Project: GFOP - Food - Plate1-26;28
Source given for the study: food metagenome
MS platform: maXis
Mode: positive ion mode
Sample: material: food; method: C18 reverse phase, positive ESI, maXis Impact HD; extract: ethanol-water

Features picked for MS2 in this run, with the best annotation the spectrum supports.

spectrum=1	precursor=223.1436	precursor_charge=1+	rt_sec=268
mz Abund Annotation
223.1426 41 C12H19N2O2+ (precursor)
196.1142 8
195.1116 100 C10H15N2O2+ (loss of C2H4)
177.1022 34 C10H13N2O+ (loss of C2H6O)
151.1190 9
150.1139 44 C9H14N2+•
149.1060 96 C9H13N2+ (loss of C3H6O2)
136.0980 39 C8H12N2+•
135.0904 26 C8H11N2+ (loss of C4H8O2)
123.0805 6 C8H11O+
121.0771 4
107.0852 4 C8H11+
Assignment: Ion formula C12H19N2O2+; adduct and structure open. Confidence 0.99.

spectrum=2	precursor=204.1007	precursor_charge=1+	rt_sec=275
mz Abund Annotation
204.1015 19 C12H14NO2+ (precursor)
190.0815 3
189.0774 34 C11H11NO2+•
174.0886 4
162.0865 11
161.0826 100 C10H11NO+•
160.0741 17 C10H10NO+ (loss of C2H4O)
132.0804 11 C9H10N+ (loss of C3H4O2)
Assignment: Ion C12H14NO2+, likely [M+H]+ of C12H13NO2; structure open. Confidence 0.92.

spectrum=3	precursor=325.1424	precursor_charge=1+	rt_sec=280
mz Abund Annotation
325.1472 4
293.1146 3
280.1115 5
250.1037 7
233.0936 4
201.0897 6 C13H13O2+
189.0881 5
186.0666 5
176.0761 10
175.0744 100 C11H11O2+
169.0646 8 C12H9O+
163.0744 7 C10H11O2+
160.0517 13 C10H8O2+•
148.0822 3
147.0801 26 C10H11O+
147.0446 4
145.0665 5
138.0634 3
137.0587 43 C8H9O2+
132.0564 12 C9H8O+•
131.0492 10 C9H7O+
129.0677 4
128.0642 4
122.0314 3
119.0839 10
117.0665 5
107.0491 4
103.0544 4 C8H7+
Assignment: Ion formula C20H21O4+; adduct and structure open. Confidence 0.99.
Candidates for C20H22O5 [M+H-H2O]+, with the chance of each: COc1cc(C=CCOCC=Cc2ccc(O)c(OC)c2)ccc1O: 10%; COc1cc(C2CCc3cc(C=CCO)cc(OC)c3O2)ccc1O: 5%; not listed: 85%
